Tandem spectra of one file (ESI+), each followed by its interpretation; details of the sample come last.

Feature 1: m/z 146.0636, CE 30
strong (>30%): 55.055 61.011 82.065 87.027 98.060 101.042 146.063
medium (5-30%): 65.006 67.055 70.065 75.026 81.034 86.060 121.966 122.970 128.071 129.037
Composition C6H12NOS+; not identified further. Likely class: Sulfoxides. Estimated probability 1.00. Eluted at 2.8 min.
Peak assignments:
  55.055 C4H7+ (C2H5NOS lost)
  61.011 C2H5S+ (C4H7NO lost)
  65.006 CH5OS+ (C5H7N lost)
  67.055 C5H7+ (CH5NOS lost)
  70.065 C4H8N+ (C2H4OS lost)
  75.026 C3H7S+ (C3H5NO lost)
  81.034 C5H5O+ (CH7NS lost)
  82.065 C5H8N+ (CH4OS lost)
  86.060 C4H8NO+ (C2H4S lost)
  87.027 C4H7S+ (C2H5NO lost)
  98.060 C5H8NO+ (CH4S lost)
  101.042 C5H9S+ (CH3NO lost)
  129.037 C6H9OS+ (NH3 lost)
  146.063 C6H12NOS+ (precursor)

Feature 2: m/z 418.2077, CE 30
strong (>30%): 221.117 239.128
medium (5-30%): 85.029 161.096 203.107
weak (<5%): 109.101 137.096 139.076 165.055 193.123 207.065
Level 3: related to the [M+NH4]+ ion of Benzenepentanoic acid, beta-(hexopyranosyloxy)-, O=C(O)CC(CCc1ccccc1)OC1OC(CO)C(O)C(O)C1O, with +C2H4O (+44.0262 Da). 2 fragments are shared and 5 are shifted. That gives C19H28O9 ([M+NH4]+). The formula is firmer than the structure. Eluted at 2.8 min.
Peak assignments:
  85.029 C4H5O2+
  161.096 C11H13O+
  203.107 C13H15O2+
  221.117 C13H17O3+
  239.128 C13H19O4+

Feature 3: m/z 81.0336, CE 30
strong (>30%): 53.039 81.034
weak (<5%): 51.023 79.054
Composition C5H5O+; not identified further. Estimated probability 1.00. Eluted at 2.8 min.
Peak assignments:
  53.039 C4H5+ (CO lost)
  81.034 C5H5O+ (precursor)

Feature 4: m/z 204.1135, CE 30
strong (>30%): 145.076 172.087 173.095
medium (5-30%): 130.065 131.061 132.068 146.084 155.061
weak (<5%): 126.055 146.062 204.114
Likely formula C11H13N3O ([M+H]+, ion C11H14N3O+). Estimated probability 0.88. Eluted at 2.8 min.
Peak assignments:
  130.065 C9H8N+ (C2H6N2O lost)
  131.061 C8H7N2+ (C3H7NO lost)
  145.076 C9H9N2+ (C2H5NO lost)
  146.084 C9H10N2+•
  155.061 C10H7N2+ (CH7NO lost)
  172.087 C10H10N3+ (CH4O lost)
  173.095 C10H11N3+•
  204.114 C11H14N3O+ (precursor)

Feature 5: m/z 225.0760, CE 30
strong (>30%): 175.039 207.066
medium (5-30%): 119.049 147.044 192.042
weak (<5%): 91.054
C11H12O5, seen as [M+H]+. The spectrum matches Sinapic acid, COc1cc(C=CC(=O)O)cc(OC)c1O (MSI level 2). Isomers are not excluded. Compound class: Phenylpropanoids and polyketides / Cinnamic acids and derivatives. Eluted at 2.8 min.
Peak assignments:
  91.054 C7H7+ benzyl/tropylium
  119.049 C8H7O+
  147.044 C9H7O2+ coumaroyl acylium
  175.039 C10H7O3+ (CH6O2 lost)
  192.042 C10H8O4+•
  207.066 C11H11O4+ (H2O lost)

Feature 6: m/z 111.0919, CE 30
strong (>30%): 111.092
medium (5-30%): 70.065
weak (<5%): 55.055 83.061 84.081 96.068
Composition C6H11N2+; not identified further. Estimated probability 1.00. Eluted at 2.8 min.
Peak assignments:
  55.055 C4H7+ (C2H4N2 lost)
  70.065 C4H8N+ (C2H3N lost)
  83.061 C4H7N2+ (C2H4 lost)
  84.081 C5H10N+ (HCN lost)
  111.092 C6H11N2+ (precursor)

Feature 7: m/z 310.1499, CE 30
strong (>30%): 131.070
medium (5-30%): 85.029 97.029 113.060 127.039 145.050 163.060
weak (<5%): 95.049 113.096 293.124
Likely formula C12H20O8 ([M+NH4]+, ion C12H24NO8+). Estimated probability 0.99. Eluted at 2.8 min.
Peak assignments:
  85.029 C4H5O2+
  97.029 C5H5O2+
  113.060 C6H9O2+
  127.039 C6H7O3+
  131.070 C6H11O3+
  145.050 C6H9O4+
  163.060 C6H11O5+

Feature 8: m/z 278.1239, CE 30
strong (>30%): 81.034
Likely formula C11H16O7 ([M+NH4]+, ion C11H20NO7+). Likely class: Organooxygen compounds. Estimated probability 0.91. Eluted at 2.8 min.
Peak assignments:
  81.034 C5H5O+
Possible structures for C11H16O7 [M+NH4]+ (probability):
  2-(furan-2-ylmethoxy)-6-(hydroxymethyl)oxane-3,4,5-triol, OCC1OC(OCc2ccco2)C(O)C(O)C1O (in silico) 19%
  beta-Furfuryl-beta-glucoside, OCC1OC(OCc2ccoc2)C(O)C(O)C1O 6%
  none of these 75%

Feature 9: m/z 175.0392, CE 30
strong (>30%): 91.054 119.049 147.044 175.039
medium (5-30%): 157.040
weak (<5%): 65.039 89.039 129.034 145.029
Composition C10H7O3+; not identified further. May be an in-source fragment. Estimated probability 1.00. Eluted at 2.8 min.
Peak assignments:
  91.054 C7H7+ (C3O3 lost)
  119.049 C8H7O+ (C2O2 lost)
  145.029 C9H5O2+ (CH2O lost)
  147.044 C9H7O2+ (CO lost)
  175.039 C10H7O3+ (precursor)

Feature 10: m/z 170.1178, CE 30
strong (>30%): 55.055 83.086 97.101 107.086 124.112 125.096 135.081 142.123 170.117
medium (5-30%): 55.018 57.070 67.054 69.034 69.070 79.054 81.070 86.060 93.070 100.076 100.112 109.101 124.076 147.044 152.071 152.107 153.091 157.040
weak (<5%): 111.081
Composition C9H16NO2+; not identified further. Estimated probability 1.00. Eluted at 2.8 min.
Peak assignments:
  55.018 C3H3O+
  55.055 C4H7+
  57.070 C4H9+
  67.054 C5H7+
  69.034 C4H5O+
  69.070 C5H9+
  79.054 C6H7+ (C3H9NO2 lost)
  81.070 C6H9+ (C3H7NO2 lost)
  83.086 C6H11+ (C3H5NO2 lost)
  86.060 C4H8NO+ (C5H8O lost)
  93.070 C7H9+ (C2H7NO2 lost)
  97.101 C7H13+ (C2H3NO2 lost)
  100.076 C5H10NO+ (C4H6O lost)
  100.112 C6H14N+ (C3H2O2 lost)
  107.086 C8H11+ (CH5NO2 lost)
  109.101 C8H13+ (CH3NO2 lost)
  111.081 C7H11O+ (C2H5NO lost)
  124.076 C7H10NO+ (C2H6O lost)
  124.112 C8H14N+ (CH2O2 lost)
  125.096 C8H13O+ (CH3NO lost)
  135.081 C9H11O+ (H2O + NH3 lost)
  142.123 C8H16NO+ (CO lost)
  152.107 C9H14NO+ (H2O lost)
  153.091 C9H13O2+ (NH3 lost)
  170.117 C9H16NO2+ (precursor)

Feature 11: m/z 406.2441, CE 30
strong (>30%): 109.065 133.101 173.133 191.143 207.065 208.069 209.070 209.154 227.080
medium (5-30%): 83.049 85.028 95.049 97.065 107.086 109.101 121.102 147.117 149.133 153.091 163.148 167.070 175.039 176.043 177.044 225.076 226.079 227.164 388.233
Likely formula C19H32O8 ([M+NH4]+, ion C19H36NO8+). Estimated probability 0.98. Eluted at 2.8 min.
Peak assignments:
  83.049 C5H7O+
  85.028 C4H5O2+
  95.049 C6H7O+
  97.065 C6H9O+
  107.086 C8H11+
  109.065 C7H9O+
  109.101 C8H13+
  121.102 C9H13+
  133.101 C10H13+
  147.117 C11H15+
  149.133 C11H17+
  153.091 C9H13O2+
  163.148 C12H19+
  167.070 C9H11O3+
  173.133 C13H17+
  175.039 C10H7O3+
  191.143 C13H19O+
  207.065 C11H11O4+
  209.154 C13H21O2+
  227.164 C13H23O3+
  388.233 C19H34NO7+ (H2O lost)

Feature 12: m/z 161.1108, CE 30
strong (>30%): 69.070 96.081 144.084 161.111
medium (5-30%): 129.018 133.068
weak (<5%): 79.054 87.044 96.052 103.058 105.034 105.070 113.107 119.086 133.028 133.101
Likely formula C7H16N2S ([M+H]+, ion C7H17N2S+). Estimated probability 0.96. Eluted at 2.8 min.
Peak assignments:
  69.070 C5H9+ (C2H8N2S lost)
  79.054 C6H7+ (CH10N2S lost)
  96.081 C6H10N+ (CH7NS lost)
  113.107 C6H13N2+ (CH4S lost)
  144.084 C7H14NS+ (NH3 lost)
  161.111 C7H17N2S+ (precursor)
Possible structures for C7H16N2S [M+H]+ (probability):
  CSCCCCCC(=N)N (in silico) 15%
  none of these 85%

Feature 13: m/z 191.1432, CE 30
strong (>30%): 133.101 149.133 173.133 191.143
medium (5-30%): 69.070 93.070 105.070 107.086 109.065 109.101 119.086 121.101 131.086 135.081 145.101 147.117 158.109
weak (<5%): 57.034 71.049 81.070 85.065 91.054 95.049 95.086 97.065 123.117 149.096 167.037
Composition C13H19O+; not identified further. Estimated probability 1.00. Eluted at 2.8 min.
Peak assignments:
  69.070 C5H9+
  71.049 C4H7O+
  93.070 C7H9+ (C6H10O lost)
  95.049 C6H7O+ (C7H12 lost)
  95.086 C7H11+ (C6H8O lost)
  97.065 C6H9O+ (C7H10 lost)
  105.070 C8H9+ (C5H10O lost)
  107.086 C8H11+ (C5H8O lost)
  109.065 C7H9O+ (C6H10 lost)
  109.101 C8H13+ (C5H6O lost)
  119.086 C9H11+ (C4H8O lost)
  121.101 C9H13+ (C4H6O lost)
  131.086 C10H11+ (C3H8O lost)
  133.101 C10H13+ (C3H6O lost)
  135.081 C9H11O+ (C4H8 lost)
  145.101 C11H13+ (C2H6O lost)
  147.117 C11H15+ (C2H4O lost)
  149.096 C10H13O+ (C3H6 lost)
  149.133 C11H17+ (C2H2O lost)
  158.109 C12H14+•
  173.133 C13H17+ (H2O lost)
  191.143 C13H19O+ (precursor)

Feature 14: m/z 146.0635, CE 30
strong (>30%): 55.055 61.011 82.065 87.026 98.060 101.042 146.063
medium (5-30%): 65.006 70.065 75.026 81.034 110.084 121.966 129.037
Composition C6H12NOS+; not identified further. Likely class: Sulfoxides. Estimated probability 1.00. Eluted at 2.9 min.
Peak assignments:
  55.055 C4H7+ (C2H5NOS lost)
  61.011 C2H5S+ (C4H7NO lost)
  65.006 CH5OS+ (C5H7N lost)
  70.065 C4H8N+ (C2H4OS lost)
  75.026 C3H7S+ (C3H5NO lost)
  81.034 C5H5O+ (CH7NS lost)
  82.065 C5H8N+ (CH4OS lost)
  87.026 C4H7S+ (C2H5NO lost)
  98.060 C5H8NO+ (CH4S lost)
  101.042 C5H9S+ (CH3NO lost)
  129.037 C6H9OS+ (NH3 lost)
  146.063 C6H12NOS+ (precursor)

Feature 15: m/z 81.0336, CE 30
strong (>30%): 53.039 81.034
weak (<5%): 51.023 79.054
Composition C5H5O+; not identified further. Estimated probability 1.00. Eluted at 2.9 min.
Peak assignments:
  53.039 C4H5+ (CO lost)
  81.034 C5H5O+ (precursor)

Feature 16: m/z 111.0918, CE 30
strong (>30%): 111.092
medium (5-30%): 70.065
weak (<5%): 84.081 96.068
Composition C6H11N2+; not identified further. Estimated probability 0.99. Eluted at 2.9 min.
Peak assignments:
  70.065 C4H8N+ (C2H3N lost)
  84.081 C5H10N+ (HCN lost)
  111.092 C6H11N2+ (precursor)

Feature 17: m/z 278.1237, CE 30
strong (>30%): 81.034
Likely formula C11H16O7 ([M+NH4]+, ion C11H20NO7+). Likely class: Organooxygen compounds. Estimated probability 0.91. Eluted at 2.9 min.
Peak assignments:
  81.034 C5H5O+
Possible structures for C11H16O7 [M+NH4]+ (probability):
  2-(furan-2-ylmethoxy)-6-(hydroxymethyl)oxane-3,4,5-triol, OCC1OC(OCc2ccco2)C(O)C(O)C1O (in silico) 19%
  beta-Furfuryl-beta-glucoside, OCC1OC(OCc2ccoc2)C(O)C(O)C1O 6%
  none of these 75%

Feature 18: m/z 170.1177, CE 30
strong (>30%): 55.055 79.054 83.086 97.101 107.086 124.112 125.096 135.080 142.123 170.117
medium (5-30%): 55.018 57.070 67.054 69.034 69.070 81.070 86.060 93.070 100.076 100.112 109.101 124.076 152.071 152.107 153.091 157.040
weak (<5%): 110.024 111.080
Composition C9H16NO2+; not identified further. Estimated probability 1.00. Eluted at 2.9 min.
Peak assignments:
  55.018 C3H3O+
  55.055 C4H7+
  57.070 C4H9+
  67.054 C5H7+
  69.034 C4H5O+
  69.070 C5H9+
  79.054 C6H7+ (C3H9NO2 lost)
  81.070 C6H9+ (C3H7NO2 lost)
  83.086 C6H11+ (C3H5NO2 lost)
  86.060 C4H8NO+ (C5H8O lost)
  93.070 C7H9+ (C2H7NO2 lost)
  97.101 C7H13+ (C2H3NO2 lost)
  100.076 C5H10NO+ (C4H6O lost)
  100.112 C6H14N+ (C3H2O2 lost)
  107.086 C8H11+ (CH5NO2 lost)
  109.101 C8H13+ (CH3NO2 lost)
  111.080 C7H11O+ (C2H5NO lost)
  124.076 C7H10NO+ (C2H6O lost)
  124.112 C8H14N+ (CH2O2 lost)
  125.096 C8H13O+ (CH3NO lost)
  135.080 C9H11O+ (H2O + NH3 lost)
  142.123 C8H16NO+ (CO lost)
  152.107 C9H14NO+ (H2O lost)
  153.091 C9H13O2+ (NH3 lost)
  170.117 C9H16NO2+ (precursor)
Possible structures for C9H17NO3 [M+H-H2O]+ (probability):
  9-amino-9-oxononanoic acid, NC(=O)CCCCCCCC(=O)O 10%
  none of these 90%

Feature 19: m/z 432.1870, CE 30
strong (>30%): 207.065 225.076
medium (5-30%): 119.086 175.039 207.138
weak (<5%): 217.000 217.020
Likely formula C19H26O10 ([M+NH4]+, ion C19H30NO10+). Estimated probability 0.97. Eluted at 2.9 min.
Peak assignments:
  119.086 C9H11+
  175.039 C10H7O3+
  207.065 C11H11O4+
  207.138 C13H19O2+
  225.076 C11H13O5+
Possible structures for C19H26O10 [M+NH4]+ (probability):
  CCOC1OC(COC(=O)C=Cc2cc(OC)c(O)c(OC)c2)C(O)C(O)C1O (in silico) 13%
  CCOC1OC(CO)C(O)C(O)C1OC(=O)C=Cc1cc(OC)c(O)c(OC)c1 5%
  none of these 82%

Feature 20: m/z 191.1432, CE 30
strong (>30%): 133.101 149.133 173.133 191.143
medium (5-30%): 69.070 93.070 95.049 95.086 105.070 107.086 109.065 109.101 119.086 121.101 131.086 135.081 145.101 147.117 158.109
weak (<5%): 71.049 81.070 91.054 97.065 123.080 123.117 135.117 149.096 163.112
Composition C13H19O+; not identified further. Estimated probability 1.00. Eluted at 2.9 min.
Peak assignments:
  69.070 C5H9+
  93.070 C7H9+ (C6H10O lost)
  95.049 C6H7O+ (C7H12 lost)
  95.086 C7H11+ (C6H8O lost)
  97.065 C6H9O+ (C7H10 lost)
  105.070 C8H9+ (C5H10O lost)
  107.086 C8H11+ (C5H8O lost)
  109.065 C7H9O+ (C6H10 lost)
  109.101 C8H13+ (C5H6O lost)
  119.086 C9H11+ (C4H8O lost)
  121.101 C9H13+ (C4H6O lost)
  131.086 C10H11+ (C3H8O lost)
  133.101 C10H13+ (C3H6O lost)
  135.081 C9H11O+ (C4H8 lost)
  145.101 C11H13+ (C2H6O lost)
  147.117 C11H15+ (C2H4O lost)
  149.096 C10H13O+ (C3H6 lost)
  149.133 C11H17+ (C2H2O lost)
  158.109 C12H14+•
  163.112 C11H15O+ (C2H4 lost)
  173.133 C13H17+ (H2O lost)
  191.143 C13H19O+ (precursor)

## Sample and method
Source: Arabidopsis thaliana
Acquired on: Thermo Q Exactive HF hybrid Orbitrap
Material: plant tissue
Method: HILIC amide, positive mode
Title: Arabidopsis Nit1 knockout metabolomics
